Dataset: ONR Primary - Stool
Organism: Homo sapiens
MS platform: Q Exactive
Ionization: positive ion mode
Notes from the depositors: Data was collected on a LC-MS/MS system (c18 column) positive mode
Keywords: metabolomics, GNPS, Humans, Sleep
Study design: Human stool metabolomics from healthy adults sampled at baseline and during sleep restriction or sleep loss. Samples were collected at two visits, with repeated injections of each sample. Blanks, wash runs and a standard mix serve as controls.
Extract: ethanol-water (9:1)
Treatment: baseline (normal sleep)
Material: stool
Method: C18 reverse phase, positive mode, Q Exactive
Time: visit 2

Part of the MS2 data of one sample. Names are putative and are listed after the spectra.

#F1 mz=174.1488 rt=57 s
70.065 = 27 / 78.029 = 28 / 80.983 = 28 / 86.060 = 629 = C4H8NO+ loss of C5H12O / 87.044 = 787 = C4H7O2+ loss of C5H13N / 87.093 = 35 / 88.112 = 297 = C5H14N+ loss of C4H6O2 / 105.070 = 37 / 132.081 = 33 / 147.081 = 133 / 156.139 = 134 = C9H18NO+ loss of H2O / 174.149 = 1000 = C9H20NO2+ (precursor)
#F2 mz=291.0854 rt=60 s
111.008 = 1000 = C5H3O3+ / 116.070 = 82 / 123.044 = 259 = C7H7O2+ / 123.950 = 65 / 136.076 = 59 / 139.039 = 543 = C7H7O3+ / 147.044 = 69 = C9H7O2+ / 161.060 = 149 = C10H9O2+ / 172.075 = 70 / 189.055 = 315 = C11H9O3+ / 207.067 = 94 / 213.057 = 68 / 227.069 = 108 = C14H11O3+ loss of CH2O2 + H2O / 231.065 = 142 = C13H11O4+ loss of C2H4O2 / 273.075 = 529 = C15H13O5+ loss of H2O / 291.087 = 143 = C15H15O6+ (precursor)
#F3 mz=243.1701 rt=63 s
50.040 = 14 / 70.065 = 22 = C4H8N+ / 82.094 = 14 / 84.081 = 24 = C5H10N+ / 103.054 = 20 = C8H7+ / 121.064 = 98 = C8H9O+ / 140.046 = 19 / 151.123 = 67 = C9H15N2+ loss of C3H8O3 / 155.070 = 29 = C8H11O3+ loss of C4H12N2 / 165.139 = 251 = C10H17N2+ loss of C2H6O3 / 171.062 = 19 / 179.155 = 35 = C11H19N2+ loss of CH2O2 + H2O / 180.114 = 36 = C11H16O2+• / 195.149 = 72 = C11H19N2O+ loss of CH4O2 / 198.112 = 19 = C10H16NO3+ loss of C2H7N / 207.149 = 110 = C12H19N2O+ loss of 2 H2O / 215.059 = 35 / 224.166 = 30 / 225.159 = 162 = C12H21N2O2+ loss of H2O / 226.108 = 23 / 226.156 = 38 / 243.170 = 1000 = C12H23N2O3+ (precursor)
#F4 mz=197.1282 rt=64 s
67.055 = 16 = C5H7+ / 81.070 = 14 = C6H9+ / 83.060 = 214 = C4H7N2+ / 87.044 = 23 = C4H7O2+ / 91.054 = 15 = C7H7+ / 93.070 = 23 = C7H9+ / 95.049 = 30 = C6H7O+ / 95.085 = 16 = C7H11+ / 97.065 = 14 = C6H9O+ / 107.086 = 18 = C8H11+ loss of C2H6N2O2 / 109.065 = 51 = C7H9O+ loss of C3H8N2O / 109.101 = 13 = C8H13+ loss of C2H4N2O2 / 119.085 = 20 = C9H11+ loss of CH6N2O2 / 123.044 = 19 = C7H7O2+ loss of C3H10N2 / 123.081 = 24 = C8H11O+ loss of C2H6N2O / 123.091 = 16 = C7H11N2+ loss of C3H6O2 / 125.060 = 24 = C7H9O2+ loss of C3H8N2 / 133.101 = 19 / 136.075 = 14 = C8H10NO+ loss of C2H7NO / 137.060 = 81 = C8H9O2+ loss of C2H8N2 / 137.070 = 15 / 140.046 = 76 / 150.091 = 24 = C9H12NO+ loss of CH5NO / 151.040 = 22 / 151.051 = 15 / 151.075 = 25 = C9H11O2+ loss of CH6N2 / 151.086 = 74 = C8H11N2O+ loss of C2H6O / 151.112 = 22 / 151.123 = 23 = C9H15N2+ loss of CH2O2 / 152.070 = 17 = C8H10NO2+ loss of C2H7N / 153.102 = 28 = C8H13N2O+ loss of C2H4O / 165.055 = 17 / 170.081 = 62 / 179.070 = 23 / 179.118 = 248 = C10H15N2O+ loss of H2O / 197.129 = 1000 = C10H17N2O2+ (precursor)
#F5 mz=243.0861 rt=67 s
61.029 = 112 = C2H5O2+ / 91.054 = 62 = C7H7+ / 95.049 = 64 = C6H7O+ / 107.049 = 27 / 109.065 = 57 = C7H9O+ / 121.065 = 92 = C8H9O+ / 123.044 = 133 = C7H7O2+ / 133.028 = 105 = C8H5O2+ / 135.044 = 28 / 137.060 = 133 = C8H9O2+ / 140.047 = 722 = C7H8O3+• / 147.044 = 58 = C9H7O2+ loss of C2H8O4 / 151.123 = 22 / 155.070 = 1000 = C8H11O3+ loss of C3H4O3 / 156.074 = 27 / 165.055 = 270 = C9H9O3+ loss of C2H6O3 / 165.138 = 81 / 173.081 = 29 / 179.070 = 111 = C10H11O3+ loss of CH2O2 + H2O / 180.042 = 109 = C9H8O4+• / 181.050 = 656 = C9H9O4+ loss of C2H6O2 / 183.066 = 21 / 193.050 = 290 = C10H9O4+ loss of CH6O2 / 195.066 = 110 = C10H11O4+ loss of CH4O2 / 197.081 = 88 = C10H13O4+ loss of CH2O2 / 207.065 = 286 = C11H11O4+ loss of 2 H2O / 207.150 = 28 / 225.076 = 145 = C11H13O5+ loss of H2O / 225.160 = 25 / 243.087 = 119 = C11H15O6+ (precursor)
#F6 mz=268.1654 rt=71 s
56.989 = 26 / 70.890 = 24 / 95.060 = 1000 = C5H7N2+ / 112.087 = 434 = C5H10N3+ / 227.003 = 34 / 245.012 = 44 / 249.159 = 47 / 250.156 = 59 / 268.166 = 697 = C13H22N3O3+ (precursor)
#F7 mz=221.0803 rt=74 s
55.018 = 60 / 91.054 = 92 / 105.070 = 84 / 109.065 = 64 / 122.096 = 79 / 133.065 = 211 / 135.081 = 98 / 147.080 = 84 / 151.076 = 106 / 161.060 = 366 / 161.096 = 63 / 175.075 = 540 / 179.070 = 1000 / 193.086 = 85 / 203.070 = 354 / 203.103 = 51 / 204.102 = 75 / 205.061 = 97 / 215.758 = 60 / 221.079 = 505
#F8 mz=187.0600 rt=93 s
54.942 = 45 / 70.065 = 81 / 83.086 = 63 / 85.029 = 66 = C4H5O2+ / 86.989 = 51 / 88.021 = 254 / 109.028 = 70 = C6H5O2+ loss of C2H6O3 / 127.039 = 649 = C6H7O3+ loss of C2H4O2 / 128.108 = 69 / 129.091 = 74 / 141.054 = 141 = C7H9O3+ loss of CH2O2 / 142.065 = 65 / 155.034 = 1000 = C7H7O4+ loss of CH4O / 159.081 = 116 / 170.060 = 246
#F9 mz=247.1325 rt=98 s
67.055 = 139 = C5H7+ / 69.034 = 227 = C4H5O+ / 85.029 = 327 = C4H5O2+ / 93.070 = 155 = C7H9+ / 95.049 = 255 = C6H7O+ / 95.086 = 117 = C7H11+ / 105.070 = 438 = C8H9+ / 107.085 = 144 = C8H11+ / 109.065 = 228 = C7H9O+ / 119.086 = 351 = C9H11+ / 121.065 = 237 = C8H9O+ / 123.080 = 360 = C8H11O+ / 131.086 = 229 = C10H11+ / 133.101 = 196 = C10H13+ / 143.086 = 125 = C11H11+ / 145.101 = 340 = C11H13+ / 147.081 = 194 = C10H11O+ / 147.117 = 118 = C11H15+ / 157.102 = 431 = C12H13+ loss of C3H6O3 / 159.080 = 265 = C11H11O+ loss of C4H8O2 / 159.117 = 336 = C12H15+ loss of C3H4O3 / 161.097 = 189 = C11H13O+ loss of C4H6O2 / 165.091 = 275 = C10H13O2+ loss of C5H6O / 171.117 = 163 = C13H15+ loss of C2H4O3 / 173.096 = 184 = C12H13O+ loss of C3H6O2 / 173.132 = 168 = C13H17+ loss of C2H2O3 / 175.112 = 197 = C12H15O+ loss of C3H4O2 / 187.112 = 333 = C13H15O+ loss of C2H4O2 / 189.091 = 188 = C12H13O2+ loss of C3H6O / 199.111 = 198 = C14H15O+ loss of CH4O2 / 201.128 = 371 = C14H17O+ loss of CH2O2 / 203.106 = 166 = C13H15O2+ loss of C2H4O / 211.111 = 231 = C15H15O+ loss of 2 H2O / 217.123 = 131 = C14H17O2+ loss of CH2O / 229.122 = 326 = C15H17O2+ loss of H2O / 247.132 = 1000 = C15H19O3+ (precursor)
#F10 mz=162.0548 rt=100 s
91.054 = 7 = C7H7+ loss of C2HNO2 / 105.070 = 11 / 106.065 = 6 = C7H8N+ loss of C2O2 / 116.049 = 63 = C8H6N+ loss of CH2O2 / 119.086 = 5 / 133.101 = 10 / 134.060 = 102 = C8H8NO+ loss of CO / 144.044 = 103 = C9H6NO+ loss of H2O / 162.055 = 1000 = C9H8NO2+ (precursor)
#F11 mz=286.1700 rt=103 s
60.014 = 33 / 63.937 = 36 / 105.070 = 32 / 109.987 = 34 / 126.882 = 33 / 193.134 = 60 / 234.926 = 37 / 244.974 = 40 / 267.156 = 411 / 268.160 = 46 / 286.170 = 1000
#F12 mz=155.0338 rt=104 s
68.998 = 66 = C3HO2+ loss of C4H6O2 / 69.034 = 31 / 71.049 = 52 = C4H7O+ loss of C3O3 / 72.937 = 200 / 81.034 = 50 = C5H5O+ loss of C2H2O3 / 81.070 = 49 / 90.948 = 76 / 95.049 = 131 / 95.085 = 37 / 97.065 = 31 / 99.044 = 108 = C5H7O2+ loss of C2O2 / 109.029 = 85 = C6H5O2+ loss of CH2O2 / 109.065 = 89 / 112.015 = 97 / 113.964 = 295 / 123.044 = 54 / 127.039 = 1000 = C6H7O3+ loss of CO / 128.042 = 47 / 131.974 = 171 / 137.060 = 28 / 140.047 = 179 / 155.034 = 463 = C7H7O4+ (precursor)
#F13 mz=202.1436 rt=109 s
55.055 = 151 = C4H7+ / 56.050 = 39 / 67.055 = 49 = C5H7+ / 69.034 = 53 = C4H5O+ / 69.070 = 48 = C5H9+ / 70.065 = 45 = C4H8N+ / 71.049 = 49 = C4H7O+ / 72.911 = 37 / 81.070 = 238 = C6H9+ / 83.049 = 50 = C5H7O+ / 83.086 = 325 = C6H11+ / 92.906 = 41 / 93.070 = 166 = C7H9+ / 97.028 = 59 = C5H5O2+ / 111.080 = 95 = C7H11O+ loss of C3H9NO2 / 121.101 = 101 / 131.086 = 56 = C10H11+ loss of H9NO3 / 138.128 = 66 = C9H16N+ loss of CH2O2 + H2O / 145.101 = 44 / 148.005 = 39 / 156.138 = 309 = C9H18NO+ loss of CH2O2 / 166.123 = 513 = C10H16NO+ loss of 2 H2O / 169.013 = 60 / 184.133 = 1000 = C10H18NO2+ loss of H2O / 185.096 = 65 / 185.136 = 86 / 202.144 = 157 = C10H20NO3+ (precursor)
#F14 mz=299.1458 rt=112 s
51.049 = 7 / 154.099 = 8 / 164.082 = 10 / 182.093 = 13 / 183.102 = 12 = C10H15O3+ / 204.005 = 8 / 208.931 = 10 / 251.126 = 95 = C12H20NaO4+ loss of CH4O2 / 269.137 = 11 / 281.136 = 168 = C13H22NaO5+ loss of H2O / 281.161 = 12 / 299.146 = 1000 = C13H24NaO6+ (precursor)
#F15 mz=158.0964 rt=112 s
55.935 = 17 / 57.034 = 12 / 57.070 = 10 / 78.997 = 9 / 84.045 = 16 / 90.948 = 11 / 91.054 = 16 = C7H7+ loss of C4H5N / 97.008 = 48 / 97.065 = 37 / 102.092 = 67 / 106.992 = 38 / 115.054 = 12 = C9H7+ loss of C2H5N / 117.057 = 13 / 118.065 = 14 = C8H8N+ loss of C3H4 / 125.003 = 111 / 128.951 = 17 / 130.065 = 40 = C9H8N+ loss of C2H4 / 131.086 = 72 = C10H11+ loss of HCN / 141.070 = 20 = C11H9+ loss of NH3 / 143.073 = 298 = C10H9N+• / 146.962 = 11 / 158.096 = 1000 = C11H12N+ (precursor)
#F16 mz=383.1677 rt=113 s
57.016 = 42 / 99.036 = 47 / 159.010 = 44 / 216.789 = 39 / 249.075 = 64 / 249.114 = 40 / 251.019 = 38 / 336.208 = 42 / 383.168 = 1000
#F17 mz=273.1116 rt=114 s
65.002 = 47 = C4HO+ / 87.096 = 50 / 97.101 = 53 / 115.085 = 55 / 123.044 = 1000 = C7H7O2+ / 141.089 = 50 / 147.044 = 108 = C9H7O2+ / 149.060 = 285 = C9H9O2+ / 151.075 = 127 = C9H11O2+ / 153.070 = 99 = C12H9+ / 157.037 = 68 / 163.075 = 49 = C10H11O2+ / 181.065 = 301 = C13H9O+ loss of C3H8O3 / 209.060 = 101 = C14H9O2+ loss of C2H8O2 / 213.091 = 260 = C14H13O2+ loss of C2H4O2 / 241.086 = 329 = C15H13O3+ loss of CH4O / 242.090 = 54 / 273.108 = 111
#F18 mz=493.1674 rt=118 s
205.047 = 1000 = C9H10NaO4+ / 206.051 = 36 / 266.076 = 155 = C11H15NaO6+• / 493.167 = 692 = C22H30NaO11+ (precursor)

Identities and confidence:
F1 (174.1488): Ion C9H20NO2+, likely [M+H]+ of C9H19NO2; structure open. Class: Carboxylic acids and derivatives. Confidence 0.98.
Possible structures for C9H19NO2 [M+H]+ (probability): 4-(pentylamino)butanoic acid, CCCCCNCCCC(=O)O, p=0.31; 4-(3-methylbutylamino)butanoic acid, CC(C)CCNCCCC(=O)O, p=0.05; not listed, p=0.64
F2 (291.0854): Ion C15H15O6+, likely [M+H]+ of C15H14O6; structure open. Confidence 0.86.
F3 (243.1701): Ion formula probably C12H23N2O3+.
F4 (197.1282): Ion formula C10H17N2O2+; adduct and structure open. Confidence 1.00.
F5 (243.0861): Ion C11H15O6+, likely [M+H]+ of C11H14O6; structure open. Class: Organooxygen compounds.
Possible structures for C11H14O6 [M+H]+ (probability): 2,3-dihydroxy-1-(4-hydroxy-3,5-dimethoxyphenyl)propan-1-one, COc1cc(C(=O)C(O)CO)cc(OC)c1O, p=0.48; methyl 2-hydroxy-2-(4-hydroxy-3,5-dimethoxyphenyl)acetate, COC(=O)C(O)c1cc(OC)c(O)c(OC)c1, p=0.04; not listed, p=0.48
F6 (268.1654): Ion C13H22N3O3+, likely [M+H]+ of C13H21N3O3; structure open. Class: Fatty Acyls. Confidence 0.98.
Possible structures for C13H21N3O3 [M+H]+ (probability): O=C(O)CCCCCCC(=O)NCCc1cnc[nH]1 (in silico), p=0.18; not listed, p=0.82
F7 (221.0803): No confident match or formula.
F8 (187.0600): Ion C8H11O5+, likely [M+H]+ of C8H10O5; structure open.
Possible structures for C8H10O5 [M+H]+ (probability): dimethyl (2Z,4E)-2-hydroxyhexa-2,4-dienedioate, COC(=O)C=CC=C(O)C(=O)OC, p=0.05; 4R-Talactone B, COC(=O)CC1=C(O)C(=O)OC1C, p=0.05; not listed, p=0.90
F9 (247.1325): Ion formula C15H19O3+; adduct and structure open. Class: Prenol lipids.
F10 (162.0548): Ion C9H8NO2+, likely [M+H]+ of C9H7NO2; structure open.
Possible structures for C9H7NO2 [M+H]+ (probability): 3-hydroxy-1H-quinolin-2-one, O=c1[nH]c2ccccc2cc1O, p=0.12; 2,8-Quinolinediol, O=c1ccc2cccc(O)c2[nH]1, p=0.07; quinoline-2,6-diol, Oc1ccc2nc(O)ccc2c1, p=0.06; 2,4-Quinolinediol, Oc1cc(O)c2ccccc2n1, p=0.05; not listed, p=0.70
F11 (286.1700): Unassigned.
F12 (155.0338): Ion C7H7O4+, likely [M+H]+ of C7H6O4; structure open. Confidence 0.95.
F13 (202.1436): Ion C10H20NO3+, likely [M+H]+ of C10H19NO3; structure open. Confidence 0.77.
F14 (299.1458): Ion C13H24NaO6+, likely [M+Na]+ of C13H24O6; structure open. Confidence 0.92.
F15 (158.0964): Ion formula C11H12N+; adduct and structure open. May be an in-source fragment. Confidence 0.95.
F16 (383.1677): No confident match or formula.
F17 (273.1116): Ion formula C16H17O4+; adduct and structure open. Class: Stilbenes.
F18 (493.1674): Ion C22H30NaO11+, likely [M+Na]+ of C22H30O11; structure open. Confidence 0.97.
Possible structures for C22H30O11 [M+Na]+ (probability): COc1cc(C(O)C(CO)Oc2c(OC)cc(C(O)C(O)CO)cc2OC)cc(OC)c1O (in silico), p=0.18; not listed, p=0.82
